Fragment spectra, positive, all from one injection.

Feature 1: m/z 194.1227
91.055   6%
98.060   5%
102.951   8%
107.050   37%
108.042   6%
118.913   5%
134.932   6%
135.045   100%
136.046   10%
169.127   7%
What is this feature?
Unassigned. Observed at 4.1 min.

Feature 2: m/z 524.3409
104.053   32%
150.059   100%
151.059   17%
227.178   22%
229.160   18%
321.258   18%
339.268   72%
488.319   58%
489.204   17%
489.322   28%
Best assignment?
C29H49NO5S, [M+H]+: Met-DCA or an isomer (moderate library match). CSCCC(NC(=O)CCC(C)C1CCC2C3CCC4CC(O)CCC4(C)C3CC(O)C12C)C(=O)O. Observed at 5.8 min.

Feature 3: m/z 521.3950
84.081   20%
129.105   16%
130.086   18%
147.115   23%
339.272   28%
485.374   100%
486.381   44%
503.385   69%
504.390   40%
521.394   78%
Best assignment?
Formula C30H52N2O5, ion [M+H]+. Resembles Lys-DCA (C(CC(=O)NC(CCCCN)C(=O)O)C(C)C1CCC2C3CCC4CC(O)CCC4(C)C3CC(O)C12C) but not peak for peak; possibly an isomer. Could also be Lys-CDCA (CC(CCC(=O)NC(CCCCN)C(=O)O)C1CCC2C3C(O)CC4CC(O)CCC4(C)C3CCC12C). Observed at 3.9 min.

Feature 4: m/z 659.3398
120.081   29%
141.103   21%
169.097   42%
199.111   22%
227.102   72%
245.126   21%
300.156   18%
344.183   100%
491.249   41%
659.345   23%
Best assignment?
Ion C32H47N6O9+, likely [M+H]+ of C32H46N6O9; structure open. Class: Carboxylic acids and derivatives. Observed at 2.7 min.
Structure candidates for C32H46N6O9 [M+H]+, most likely first: CC(N)C(=O)N1CCCC1C(=O)NC(Cc1ccccc1)C(=O)N1CCCC1C(=O)NC(CCC(=O)O)C(=O)NC(C(=O)O)C(C)C (in silico): 0.22; other: 0.78

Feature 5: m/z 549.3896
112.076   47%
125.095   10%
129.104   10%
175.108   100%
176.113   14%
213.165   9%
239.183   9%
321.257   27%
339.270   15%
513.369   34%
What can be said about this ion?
Ion C31H53N2O6+, likely [M+H]+ of C31H52N2O6; structure open. Class: Steroids and steroid derivatives. Observed at 4.8 min.
Structure candidates for C31H52N2O6 [M+H]+, most likely first: CC(=O)NC(CCCNC(=O)CCC(C)C1CCC2C3CCC4CC(O)CCC4(C)C3CC(O)C12C)C(=O)O: 0.11; CC(=O)NC(CCCNC(=O)CCC(C)C1CCC2C3C(O)CC4CC(O)CCC4(C)C3CCC12C)C(=O)O: 0.08; CC(=O)NCCCC(NC(=O)CCC(C)C1CCC2C3CCC4CC(O)CCC4(C)C3CC(O)C12C)C(=O)O (in silico): 0.06; CC(=O)NCCCC(NC(=O)CCC(C)C1CCC2C3C(O)CC4CC(O)CCC4(C)C3CCC12C)C(=O)O (in silico): 0.05; CC(=O)NC(CCCNC(=O)CCC(C)C1CCC2C3CC(O)C4CC(O)CCC4(C)C3CCC12C)C(=O)O: 0.04; other: 0.66

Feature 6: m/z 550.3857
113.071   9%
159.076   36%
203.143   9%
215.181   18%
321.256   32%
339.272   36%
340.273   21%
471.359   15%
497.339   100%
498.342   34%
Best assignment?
[M+H]+ of C30H51N3O6: Citrulline-DCA, CC(CCC(=O)NC(CCCNC(N)=O)C(=O)O)C1CCC2C3CCC4CC(O)CCC4(C)C3CC(O)C12C, or an isomer much like it. Class: Steroids and steroid derivatives. Observed at 4.6 min.
Structure candidates for C30H51N3O6 [M+H]+, most likely first: Citrulline-DCA, CC(CCC(=O)NC(CCCNC(N)=O)C(=O)O)C1CCC2C3CCC4CC(O)CCC4(C)C3CC(O)C12C: 0.21; Citrulline-UDCA, CC(CCC(=O)NC(CCCNC(N)=O)C(=O)O)C1CCC2C3C(O)CC4CC(O)CCC4(C)C3CCC12C: 0.04; other: 0.75

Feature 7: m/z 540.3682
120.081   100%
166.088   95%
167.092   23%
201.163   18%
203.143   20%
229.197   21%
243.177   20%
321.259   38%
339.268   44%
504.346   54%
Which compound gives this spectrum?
Neutral formula C33H49NO5 ([M+H]+); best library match Phe-DCA, SMILES CC(CCC(=O)NC(Cc1ccccc1)C(=O)O)C1CCC2C3CCC4CC(O)CCC4(C)C3CC(O)C12C. Ambiguous: Phe-HDCA (CC(CCC(=O)NC(Cc1ccccc1)C(=O)O)C1CCC2C3CC(O)C4CC(O)CCC4(C)C3CCC12C) fits too. Observed at 6.2 min.

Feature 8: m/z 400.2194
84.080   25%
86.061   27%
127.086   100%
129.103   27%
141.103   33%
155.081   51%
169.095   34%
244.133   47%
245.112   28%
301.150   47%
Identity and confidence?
Ion formula C17H30N5O6+; adduct and structure open. This ion alone may not settle the call. Observed at 1.5 min.

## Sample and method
Sample origin: Enterococcus faecium
Instrument: maXis
Preparation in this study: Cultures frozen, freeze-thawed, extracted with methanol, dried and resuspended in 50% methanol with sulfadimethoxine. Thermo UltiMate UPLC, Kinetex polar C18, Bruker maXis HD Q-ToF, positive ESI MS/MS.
Time: 72 h anaerobic incubation
Strain: Enterococcus faecium ERV102
Medium: fecal culture medium with bile salts
Extract: methanol
Method: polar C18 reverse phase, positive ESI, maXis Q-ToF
Material: bacterial culture
Title: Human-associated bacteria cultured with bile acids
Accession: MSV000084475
